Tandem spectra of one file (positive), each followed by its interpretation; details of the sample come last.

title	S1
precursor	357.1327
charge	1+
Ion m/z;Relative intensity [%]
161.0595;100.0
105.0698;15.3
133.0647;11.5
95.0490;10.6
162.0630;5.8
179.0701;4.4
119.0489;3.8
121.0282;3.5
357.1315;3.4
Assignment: Composition C20H21O6+; not identified further. Confidence 1.00. It comes off at 134 s.
Peak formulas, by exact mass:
- m/z 357.1315 C20H21O6+ (precursor)
- m/z 179.0701 C10H11O3+
- m/z 161.0595 C10H9O2+
- m/z 133.0647 C9H9O+
- m/z 105.0698 C8H9+
- m/z 95.0490 C6H7O+

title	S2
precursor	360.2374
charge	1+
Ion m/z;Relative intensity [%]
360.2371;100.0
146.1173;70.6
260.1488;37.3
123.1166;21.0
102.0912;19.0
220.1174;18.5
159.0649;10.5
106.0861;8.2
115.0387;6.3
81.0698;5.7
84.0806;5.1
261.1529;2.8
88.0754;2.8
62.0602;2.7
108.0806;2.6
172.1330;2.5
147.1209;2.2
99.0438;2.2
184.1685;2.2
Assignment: C18H34NO6+; most likely C18H33NO6 as [M+H]+. No structure assigned. Confidence 0.99. It comes off at 159 s.
Peak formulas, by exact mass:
- m/z 360.2371 C18H34NO6+ (precursor)
- m/z 260.1488 C12H22NO5+
- m/z 220.1174 C9H18NO5+
- m/z 159.0649 C7H11O4+
- m/z 146.1173 C7H16NO2+
- m/z 123.1166 C9H15+
- m/z 115.0387 C5H7O3+
- m/z 106.0861 C4H12NO2+
- m/z 102.0912 C5H12NO+
- m/z 84.0806 C5H10N+
- m/z 81.0698 C6H9+
Structure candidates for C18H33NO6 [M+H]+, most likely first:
- COC(=O)CCC(=O)OCCOCCN1C(C)(C)CC(O)CC1(C)C (in silico) 0.13
- COC(=O)CCC(=O)OC1CC(C)(C)N(OCC(C)(C)O)C(C)(C)C1 0.07
- none of these 0.80

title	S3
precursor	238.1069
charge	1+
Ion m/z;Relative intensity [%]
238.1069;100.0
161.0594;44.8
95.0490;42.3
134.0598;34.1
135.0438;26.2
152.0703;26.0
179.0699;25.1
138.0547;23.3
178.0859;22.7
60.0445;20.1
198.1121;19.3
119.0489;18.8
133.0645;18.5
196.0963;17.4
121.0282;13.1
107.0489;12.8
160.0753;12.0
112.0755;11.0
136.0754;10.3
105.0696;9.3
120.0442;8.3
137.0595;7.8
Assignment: Composition C12H16NO4+; not identified further. Confidence 0.99. It comes off at 138 s.
Peak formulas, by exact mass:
- m/z 238.1069 C12H16NO4+ (precursor)
- m/z 196.0963 C10H14NO3+ (loss of C2H2O)
- m/z 179.0699 C10H11O3+ (loss of C2H5NO)
- m/z 178.0859 C10H12NO2+ (loss of C2H4O2)
- m/z 161.0594 C10H9O2+ (loss of C2H7NO2)
- m/z 160.0753 C10H10NO+ (loss of C2H6O3)
- m/z 152.0703 C8H10NO2+ (loss of C4H6O2)
- m/z 138.0547 C7H8NO2+
- m/z 137.0595 C8H9O2+
- m/z 136.0754 C8H10NO+
- m/z 135.0438 C8H7O2+
- m/z 134.0598 C8H8NO+
- m/z 133.0645 C9H9O+
- m/z 121.0282 C7H5O2+
- m/z 120.0442 C7H6NO+
- m/z 119.0489 C8H7O+
- m/z 112.0755 C6H10NO+
- m/z 107.0489 C7H7O+
- m/z 105.0696 C8H9+
- m/z 95.0490 C6H7O+
- m/z 60.0445 C2H6NO+

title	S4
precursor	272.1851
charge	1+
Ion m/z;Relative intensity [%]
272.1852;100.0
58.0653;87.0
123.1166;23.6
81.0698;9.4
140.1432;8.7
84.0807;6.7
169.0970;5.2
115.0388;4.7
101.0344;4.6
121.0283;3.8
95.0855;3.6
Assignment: C14H26NO4+; most likely C14H25NO4 as [M+H]+. No structure assigned. Confidence 0.94. It comes off at 140 s.
Peak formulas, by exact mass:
- m/z 272.1852 C14H26NO4+ (precursor)
- m/z 140.1432 C9H18N+
- m/z 123.1166 C9H15+
- m/z 121.0283 C7H5O2+
- m/z 115.0388 C5H7O3+
- m/z 95.0855 C7H11+
- m/z 84.0807 C5H10N+
- m/z 81.0698 C6H9+
- m/z 58.0653 C3H8N+
Structure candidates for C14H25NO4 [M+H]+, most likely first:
- COC(=O)CCC(=O)OC1CC(C)(C)NC(C)(C)C1 0.25
- CC1(C)CC(OC(=O)CCCC(=O)O)CC(C)(C)N1 0.23
- CC(CC(=O)OC1CC(C)(C)NC(C)(C)C1)C(=O)O 0.04
- none of these 0.48

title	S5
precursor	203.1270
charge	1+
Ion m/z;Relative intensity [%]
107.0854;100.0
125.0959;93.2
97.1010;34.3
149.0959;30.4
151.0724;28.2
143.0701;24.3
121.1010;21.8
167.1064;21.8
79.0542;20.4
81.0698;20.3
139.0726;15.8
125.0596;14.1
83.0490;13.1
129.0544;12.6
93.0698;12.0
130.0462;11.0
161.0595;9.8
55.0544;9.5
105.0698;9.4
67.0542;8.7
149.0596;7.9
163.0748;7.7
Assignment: C10H19O4+; most likely C10H18O4 as [M+H]+. No structure assigned. Confidence 0.91. It comes off at 134 s.
Peak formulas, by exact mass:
- m/z 167.1064 C10H15O2+ (loss of 2 H2O)
- m/z 149.0959 C10H13O+ (loss of 3 H2O)
- m/z 143.0701 C7H11O3+ (loss of C3H8O)
- m/z 129.0544 C6H9O3+ (loss of C4H10O)
- m/z 125.0959 C8H13O+ (loss of C2H6O3)
- m/z 125.0596 C7H9O2+ (loss of C3H10O2)
- m/z 107.0854 C8H11+ (loss of C2H8O4)
- m/z 105.0698 C8H9+ (loss of C2H10O4)
- m/z 97.1010 C7H13+
- m/z 93.0698 C7H9+
- m/z 83.0490 C5H7O+
- m/z 81.0698 C6H9+
- m/z 79.0542 C6H7+
- m/z 67.0542 C5H7+
- m/z 55.0544 C4H7+

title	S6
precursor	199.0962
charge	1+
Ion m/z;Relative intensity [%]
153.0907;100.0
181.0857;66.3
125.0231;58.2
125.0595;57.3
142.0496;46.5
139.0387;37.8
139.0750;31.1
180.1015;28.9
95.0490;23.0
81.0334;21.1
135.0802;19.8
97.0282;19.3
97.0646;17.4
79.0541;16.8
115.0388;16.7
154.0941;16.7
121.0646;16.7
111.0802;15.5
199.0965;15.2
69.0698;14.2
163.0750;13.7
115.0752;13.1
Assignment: C10H15O4+; most likely C10H14O4 as [M+H]+. No structure assigned. Confidence 0.95. It comes off at 147 s.
Peak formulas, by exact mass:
- m/z 199.0965 C10H15O4+ (precursor)
- m/z 181.0857 C10H13O3+ (loss of H2O)
- m/z 163.0750 C10H11O2+ (loss of 2 H2O)
- m/z 153.0907 C9H13O2+ (loss of CH2O2)
- m/z 139.0750 C8H11O2+ (loss of C2H4O2)
- m/z 139.0387 C7H7O3+ (loss of C3H8O)
- m/z 135.0802 C9H11O+ (loss of CH2O2 + H2O)
- m/z 125.0595 C7H9O2+ (loss of C3H6O2)
- m/z 125.0231 C6H5O3+ (loss of C4H10O)
- m/z 121.0646 C8H9O+ (loss of C2H6O3)
- m/z 115.0752 C6H11O2+ (loss of C4H4O2)
- m/z 115.0388 C5H7O3+ (loss of C5H8O)
- m/z 111.0802 C7H11O+ (loss of C3H4O3)
- m/z 97.0646 C6H9O+
- m/z 97.0282 C5H5O2+
- m/z 95.0490 C6H7O+
- m/z 81.0334 C5H5O+
- m/z 79.0541 C6H7+
- m/z 69.0698 C5H9+

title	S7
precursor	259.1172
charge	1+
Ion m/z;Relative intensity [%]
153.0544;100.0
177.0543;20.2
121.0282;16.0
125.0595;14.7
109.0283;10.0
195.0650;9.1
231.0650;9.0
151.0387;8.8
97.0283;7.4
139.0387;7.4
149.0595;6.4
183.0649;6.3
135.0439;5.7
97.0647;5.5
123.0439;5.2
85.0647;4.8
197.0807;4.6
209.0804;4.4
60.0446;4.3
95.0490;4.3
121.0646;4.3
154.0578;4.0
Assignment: C12H19O6+; most likely C12H18O6 as [M+H]+. No structure assigned. Confidence 0.95. It comes off at 147 s.
Peak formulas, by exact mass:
- m/z 209.0804 C11H13O4+ (loss of CH6O2)
- m/z 197.0807 C10H13O4+ (loss of C2H6O2)
- m/z 195.0650 C10H11O4+ (loss of C2H8O2)
- m/z 183.0649 C9H11O4+ (loss of C3H8O2)
- m/z 177.0543 C10H9O3+ (loss of C2H10O3)
- m/z 153.0544 C8H9O3+
- m/z 149.0595 C9H9O2+
- m/z 139.0387 C7H7O3+
- m/z 135.0439 C8H7O2+
- m/z 125.0595 C7H9O2+
- m/z 123.0439 C7H7O2+
- m/z 121.0646 C8H9O+
- m/z 121.0282 C7H5O2+
- m/z 109.0283 C6H5O2+
- m/z 97.0647 C6H9O+
- m/z 97.0283 C5H5O2+
- m/z 95.0490 C6H7O+
- m/z 85.0647 C5H9O+
Structure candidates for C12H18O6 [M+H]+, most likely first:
- COC(=O)C1=COC(C)C2C1C(O)C(O)C2(C)O 0.08
- COC(=O)C1=COC(O)C2C(C)OC(OC)CC12 (in silico) 0.06
- Murranolide A, COC(CC1(OC)C=CC(=O)O1)C1OC1C(C)O 0.04
- none of these 0.82

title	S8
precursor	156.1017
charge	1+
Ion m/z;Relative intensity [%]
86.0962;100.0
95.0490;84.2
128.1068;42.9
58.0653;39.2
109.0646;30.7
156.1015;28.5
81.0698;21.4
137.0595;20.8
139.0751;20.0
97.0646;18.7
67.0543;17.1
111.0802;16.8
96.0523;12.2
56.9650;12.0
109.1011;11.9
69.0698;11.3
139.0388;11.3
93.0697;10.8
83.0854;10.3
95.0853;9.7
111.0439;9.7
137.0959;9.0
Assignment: Composition C8H14NO2+; not identified further. Confidence 1.00. It comes off at 151 s.
Peak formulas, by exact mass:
- m/z 156.1015 C8H14NO2+ (precursor)
- m/z 139.0751 C8H11O2+ (loss of NH3)
- m/z 111.0802 C7H11O+ (loss of CH3NO)
- m/z 111.0439 C6H7O2+ (loss of C2H7N)
- m/z 109.0646 C7H9O+ (loss of CH5NO)
- m/z 97.0646 C6H9O+ (loss of C2H5NO)
- m/z 95.0853 C7H11+ (loss of CH3NO2)
- m/z 95.0490 C6H7O+ (loss of C2H7NO)
- m/z 93.0697 C7H9+ (loss of CH5NO2)
- m/z 83.0854 C6H11+ (loss of C2H3NO2)
- m/z 81.0698 C6H9+ (loss of C2H5NO2)
- m/z 69.0698 C5H9+ (loss of C3H5NO2)
- m/z 67.0543 C5H7+ (loss of C3H7NO2)

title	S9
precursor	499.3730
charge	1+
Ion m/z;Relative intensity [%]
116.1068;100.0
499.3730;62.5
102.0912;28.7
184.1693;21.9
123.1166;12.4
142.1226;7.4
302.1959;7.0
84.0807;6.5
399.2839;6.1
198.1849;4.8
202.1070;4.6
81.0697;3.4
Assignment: C27H51N2O6+; most likely C27H50N2O6 as [M+H]+. No structure assigned. Confidence 0.97. It comes off at 141 s.
Peak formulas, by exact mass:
- m/z 499.3730 C27H51N2O6+ (precursor)
- m/z 399.2839 C21H39N2O5+
- m/z 302.1959 C15H28NO5+
- m/z 202.1070 C9H16NO4+
- m/z 198.1849 C12H24NO+
- m/z 184.1693 C11H22NO+
- m/z 142.1226 C8H16NO+
- m/z 123.1166 C9H15+
- m/z 116.1068 C6H14NO+
- m/z 102.0912 C5H12NO+
- m/z 84.0807 C5H10N+

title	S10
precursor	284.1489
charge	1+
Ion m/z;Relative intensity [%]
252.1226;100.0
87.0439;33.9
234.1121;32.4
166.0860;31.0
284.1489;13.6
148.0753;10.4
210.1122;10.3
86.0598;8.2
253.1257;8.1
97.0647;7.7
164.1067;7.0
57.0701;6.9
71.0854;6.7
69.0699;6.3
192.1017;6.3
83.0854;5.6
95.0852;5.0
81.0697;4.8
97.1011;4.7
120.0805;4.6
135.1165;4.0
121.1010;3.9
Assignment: C14H22NO5+; most likely C14H21NO5 as [M+H]+. No structure assigned. Confidence 0.94. It comes off at 142 s.
Peak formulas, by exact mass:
- m/z 284.1489 C14H22NO5+ (precursor)
- m/z 252.1226 C13H18NO4+ (loss of CH4O)
- m/z 234.1121 C13H16NO3+ (loss of CH6O2)
- m/z 210.1122 C11H16NO3+ (loss of C3H6O2)
- m/z 192.1017 C11H14NO2+ (loss of C3H8O3)
- m/z 166.0860 C9H12NO2+
- m/z 164.1067 C10H14NO+
- m/z 148.0753 C9H10NO+
- m/z 135.1165 C10H15+
- m/z 120.0805 C8H10N+
- m/z 97.1011 C7H13+
- m/z 97.0647 C6H9O+
- m/z 95.0852 C7H11+
- m/z 87.0439 C4H7O2+
- m/z 86.0598 C4H8NO+
- m/z 83.0854 C6H11+
- m/z 81.0697 C6H9+
- m/z 71.0854 C5H11+
- m/z 69.0699 C5H9+
- m/z 57.0701 C4H9+

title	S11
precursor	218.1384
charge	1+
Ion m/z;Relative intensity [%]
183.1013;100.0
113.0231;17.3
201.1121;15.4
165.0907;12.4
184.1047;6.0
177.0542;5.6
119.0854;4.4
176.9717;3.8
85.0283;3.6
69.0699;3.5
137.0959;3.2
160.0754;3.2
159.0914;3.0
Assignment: C10H20NO4+; most likely C10H16O4 as [M+NH4]+. No structure assigned. Confidence 0.99. It comes off at 154 s.
Peak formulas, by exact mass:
- m/z 201.1121 C10H17O4+ (loss of NH3)
- m/z 183.1013 C10H15O3+ (loss of H2O + NH3)
- m/z 165.0907 C10H13O2+ (loss of 2 H2O + NH3)
- m/z 119.0854 C9H11+ (loss of CH9NO4)
- m/z 113.0231 C5H5O3+

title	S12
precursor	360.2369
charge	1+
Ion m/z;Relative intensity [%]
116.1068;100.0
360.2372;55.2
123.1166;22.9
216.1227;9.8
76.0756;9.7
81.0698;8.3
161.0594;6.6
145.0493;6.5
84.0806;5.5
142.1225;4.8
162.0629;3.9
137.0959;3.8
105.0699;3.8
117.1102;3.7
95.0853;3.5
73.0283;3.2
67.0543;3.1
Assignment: C18H34NO6+; most likely C18H33NO6 as [M+H]+. No structure assigned. Confidence 0.93. It comes off at 136 s.
Peak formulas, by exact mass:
- m/z 360.2372 C18H34NO6+ (precursor)
- m/z 216.1227 C10H18NO4+
- m/z 161.0594 C10H9O2+
- m/z 145.0493 C6H9O4+
- m/z 142.1225 C8H16NO+
- m/z 123.1166 C9H15+
- m/z 116.1068 C6H14NO+
- m/z 84.0806 C5H10N+
- m/z 81.0698 C6H9+
- m/z 76.0756 C3H10NO+

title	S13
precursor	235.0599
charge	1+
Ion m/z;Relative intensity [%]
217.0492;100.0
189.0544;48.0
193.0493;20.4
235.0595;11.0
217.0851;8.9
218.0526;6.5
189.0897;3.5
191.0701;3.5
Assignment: C12H11O5+; most likely C12H10O5 as [M+H]+. No structure assigned. Confidence 0.94. It comes off at 141 s.
Peak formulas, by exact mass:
- m/z 235.0595 C12H11O5+ (precursor)
- m/z 217.0492 C12H9O4+ (loss of H2O)
- m/z 193.0493 C10H9O4+ (loss of C2H2O)
- m/z 189.0544 C11H9O3+ (loss of CH2O2)
Structure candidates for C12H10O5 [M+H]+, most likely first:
- Cc1cc(=O)c2c(CC(=O)O)cc(O)cc2o1 0.12
- Anhydrobrazilic Acid, COc1ccc2c(=O)c(CC(=O)O)coc2c1 0.08
- 6-acetyl-5,7-dihydroxy-2-methylchromen-4-one, CC(=O)c1c(O)cc2oc(C)cc(=O)c2c1O 0.04
- none of these 0.76

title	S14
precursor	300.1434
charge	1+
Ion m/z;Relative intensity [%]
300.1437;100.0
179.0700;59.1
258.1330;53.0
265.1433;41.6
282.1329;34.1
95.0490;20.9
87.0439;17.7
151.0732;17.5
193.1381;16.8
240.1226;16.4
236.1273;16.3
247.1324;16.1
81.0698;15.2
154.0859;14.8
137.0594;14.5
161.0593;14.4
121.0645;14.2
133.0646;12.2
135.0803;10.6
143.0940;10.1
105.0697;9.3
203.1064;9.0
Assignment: Composition C14H22NO6+; not identified further. Confidence 0.99. It comes off at 155 s.
Peak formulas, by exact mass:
- m/z 300.1437 C14H22NO6+ (precursor)
- m/z 282.1329 C14H20NO5+ (loss of H2O)
- m/z 258.1330 C12H20NO5+ (loss of C2H2O)
- m/z 240.1226 C12H18NO4+ (loss of C2H4O2)
- m/z 236.1273 C13H18NO3+ (loss of CH2O2 + H2O)
- m/z 203.1064 C13H15O2+ (loss of CH7NO4)
- m/z 179.0700 C10H11O3+
- m/z 161.0593 C10H9O2+
- m/z 154.0859 C8H12NO2+
- m/z 137.0594 C8H9O2+
- m/z 135.0803 C9H11O+
- m/z 133.0646 C9H9O+
- m/z 121.0645 C8H9O+
- m/z 105.0697 C8H9+
- m/z 95.0490 C6H7O+
- m/z 87.0439 C4H7O2+
- m/z 81.0698 C6H9+

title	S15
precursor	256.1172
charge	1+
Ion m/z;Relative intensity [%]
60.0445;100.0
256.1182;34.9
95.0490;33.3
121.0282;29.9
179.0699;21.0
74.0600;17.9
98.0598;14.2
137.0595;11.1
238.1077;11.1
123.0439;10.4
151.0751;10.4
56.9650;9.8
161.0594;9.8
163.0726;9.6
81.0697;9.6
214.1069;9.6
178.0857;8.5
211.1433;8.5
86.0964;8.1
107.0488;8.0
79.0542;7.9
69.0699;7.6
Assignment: Best ion formula, uncertain: C12H18NO5+. Confidence 0.59. It comes off at 135 s.
Peak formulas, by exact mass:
- m/z 256.1182 C12H18NO5+ (precursor)
- m/z 238.1077 C12H16NO4+ (loss of H2O)
- m/z 214.1069 C10H16NO4+ (loss of C2H2O)
- m/z 179.0699 C10H11O3+ (loss of C2H7NO2)
- m/z 178.0857 C10H12NO2+ (loss of C2H6O3)
- m/z 161.0594 C10H9O2+ (loss of C2H9NO3)
- m/z 151.0751 C9H11O2+
- m/z 137.0595 C8H9O2+
- m/z 123.0439 C7H7O2+
- m/z 121.0282 C7H5O2+
- m/z 107.0488 C7H7O+
- m/z 98.0598 C5H8NO+
- m/z 95.0490 C6H7O+
- m/z 86.0964 C5H12N+
- m/z 81.0697 C6H9+
- m/z 79.0542 C6H7+
- m/z 74.0600 C3H8NO+
- m/z 69.0699 C5H9+
- m/z 60.0445 C2H6NO+

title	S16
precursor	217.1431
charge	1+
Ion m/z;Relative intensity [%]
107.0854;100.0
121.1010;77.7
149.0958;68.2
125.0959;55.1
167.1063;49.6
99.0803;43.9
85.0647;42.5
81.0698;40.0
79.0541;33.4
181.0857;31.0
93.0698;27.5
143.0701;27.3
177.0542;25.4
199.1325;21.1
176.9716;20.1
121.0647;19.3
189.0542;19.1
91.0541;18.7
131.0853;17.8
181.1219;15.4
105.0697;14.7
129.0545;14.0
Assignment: C11H21O4+; most likely C11H20O4 as [M+H]+. No structure assigned. Confidence 0.84. It comes off at 148 s.
Peak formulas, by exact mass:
- m/z 199.1325 C11H19O3+ (loss of H2O)
- m/z 181.1219 C11H17O2+ (loss of 2 H2O)
- m/z 167.1063 C10H15O2+ (loss of CH6O2)
- m/z 149.0958 C10H13O+ (loss of CH8O3)
- m/z 143.0701 C7H11O3+ (loss of C4H10O)
- m/z 131.0853 C10H11+ (loss of CH10O4)
- m/z 129.0545 C6H9O3+ (loss of C5H12O)
- m/z 125.0959 C8H13O+ (loss of C3H8O3)
- m/z 121.0647 C8H9O+ (loss of C3H12O3)
- m/z 107.0854 C8H11+
- m/z 105.0697 C8H9+
- m/z 99.0803 C6H11O+
- m/z 93.0698 C7H9+
- m/z 91.0541 C7H7+
- m/z 85.0647 C5H9O+
- m/z 81.0698 C6H9+
- m/z 79.0541 C6H7+

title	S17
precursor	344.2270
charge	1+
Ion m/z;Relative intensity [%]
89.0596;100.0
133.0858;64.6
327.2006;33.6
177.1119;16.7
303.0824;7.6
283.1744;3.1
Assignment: heptaethylene glycol, OCCOCCOCCOCCOCCOCCOCCO; C14H30O8, [M+NH4]+. No standard was run. Confidence 0.96. It comes off at 142 s.
Peak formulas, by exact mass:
- m/z 327.2006 C14H31O8+ (loss of NH3)
- m/z 177.1119 C8H17O4+ from *CCOCCOCCOCCO
- m/z 133.0858 C6H13O3+ from *CCOCCOCCO
- m/z 89.0596 C4H9O2+ from *CCOCCO
Structure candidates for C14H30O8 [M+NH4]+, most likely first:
- heptaethylene glycol, OCCOCCOCCOCCOCCOCCOCCO 0.96
- none of these 0.04

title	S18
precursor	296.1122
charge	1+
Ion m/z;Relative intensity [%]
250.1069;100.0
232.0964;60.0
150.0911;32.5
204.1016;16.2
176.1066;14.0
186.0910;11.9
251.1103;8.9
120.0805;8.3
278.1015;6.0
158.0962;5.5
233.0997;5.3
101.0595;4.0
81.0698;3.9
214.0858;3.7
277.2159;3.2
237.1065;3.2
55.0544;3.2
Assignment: C14H18NO6+; most likely C14H17NO6 as [M+H]+. No structure assigned. Confidence 0.98. It comes off at 149 s.
Peak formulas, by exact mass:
- m/z 278.1015 C14H16NO5+ (loss of H2O)
- m/z 250.1069 C13H16NO4+ (loss of CH2O2)
- m/z 232.0964 C13H14NO3+ (loss of CH2O2 + H2O)
- m/z 204.1016 C12H14NO2+ (loss of C2H4O4)
- m/z 186.0910 C12H12NO+
- m/z 176.1066 C11H14NO+
- m/z 158.0962 C11H12N+
- m/z 150.0911 C9H12NO+
- m/z 120.0805 C8H10N+

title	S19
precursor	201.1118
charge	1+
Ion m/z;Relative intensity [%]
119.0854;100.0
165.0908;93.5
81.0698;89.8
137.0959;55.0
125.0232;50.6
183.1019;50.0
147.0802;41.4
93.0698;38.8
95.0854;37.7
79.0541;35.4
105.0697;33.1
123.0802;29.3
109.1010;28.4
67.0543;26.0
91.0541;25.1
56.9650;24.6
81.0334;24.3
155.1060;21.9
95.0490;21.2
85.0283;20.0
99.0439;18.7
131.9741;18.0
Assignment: Composition C10H17O4+; not identified further. Confidence 0.99. It comes off at 141 s.
Peak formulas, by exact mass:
- m/z 183.1019 C10H15O3+ (loss of H2O)
- m/z 165.0908 C10H13O2+ (loss of 2 H2O)
- m/z 155.1060 C9H15O2+ (loss of CH2O2)
- m/z 147.0802 C10H11O+ (loss of 3 H2O)
- m/z 137.0959 C9H13O+ (loss of CH2O2 + H2O)
- m/z 123.0802 C8H11O+ (loss of C2H6O3)
- m/z 119.0854 C9H11+ (loss of CH6O4)
- m/z 109.1010 C8H13+ (loss of C2H4O4)
- m/z 105.0697 C8H9+ (loss of C2H8O4)
- m/z 99.0439 C5H7O2+
- m/z 95.0854 C7H11+
- m/z 95.0490 C6H7O+
- m/z 93.0698 C7H9+
- m/z 91.0541 C7H7+
- m/z 85.0283 C4H5O2+
- m/z 81.0698 C6H9+
- m/z 81.0334 C5H5O+
- m/z 79.0541 C6H7+
- m/z 67.0543 C5H7+

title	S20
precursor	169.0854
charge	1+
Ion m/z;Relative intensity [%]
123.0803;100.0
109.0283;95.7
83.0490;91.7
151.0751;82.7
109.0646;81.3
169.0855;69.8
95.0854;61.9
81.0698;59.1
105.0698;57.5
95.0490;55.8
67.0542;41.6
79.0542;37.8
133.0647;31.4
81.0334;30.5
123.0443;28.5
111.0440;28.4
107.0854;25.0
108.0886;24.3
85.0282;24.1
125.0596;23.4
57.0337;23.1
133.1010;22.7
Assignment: Composition C9H13O3+; not identified further. Confidence 0.99. It comes off at 138 s.
Peak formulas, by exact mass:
- m/z 169.0855 C9H13O3+ (precursor)
- m/z 151.0751 C9H11O2+ (loss of H2O)
- m/z 133.0647 C9H9O+ (loss of 2 H2O)
- m/z 125.0596 C7H9O2+ (loss of C2H4O)
- m/z 123.0803 C8H11O+ (loss of CH2O2)
- m/z 123.0443 C7H7O2+ (loss of C2H6O)
- m/z 111.0440 C6H7O2+ (loss of C3H6O)
- m/z 109.0646 C7H9O+ (loss of C2H4O2)
- m/z 109.0283 C6H5O2+ (loss of C3H8O)
- m/z 107.0854 C8H11+ (loss of CH2O3)
- m/z 105.0698 C8H9+ (loss of CH2O2 + H2O)
- m/z 95.0854 C7H11+ (loss of C2H2O3)
- m/z 95.0490 C6H7O+ (loss of C3H6O2)
- m/z 85.0282 C4H5O2+ (loss of C5H8O)
- m/z 83.0490 C5H7O+ (loss of C4H6O2)
- m/z 81.0698 C6H9+ (loss of C3H4O3)
- m/z 81.0334 C5H5O+ (loss of C4H8O2)
- m/z 79.0542 C6H7+ (loss of C3H6O3)
- m/z 67.0542 C5H7+
- m/z 57.0337 C3H5O+

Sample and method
Organism: Alternaria
Mass spectrometer: Q Exactive
Preparation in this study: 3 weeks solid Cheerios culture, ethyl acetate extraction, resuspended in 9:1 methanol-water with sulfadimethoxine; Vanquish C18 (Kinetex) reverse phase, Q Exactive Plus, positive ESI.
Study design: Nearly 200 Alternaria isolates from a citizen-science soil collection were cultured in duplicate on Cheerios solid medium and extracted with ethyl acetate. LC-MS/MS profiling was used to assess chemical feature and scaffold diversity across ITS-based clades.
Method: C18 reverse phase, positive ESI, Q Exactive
Time: 3 weeks
Extract: ethyl acetate
Material: fungal culture extract
Dataset: Chemical and Genetic Fungal Diversity
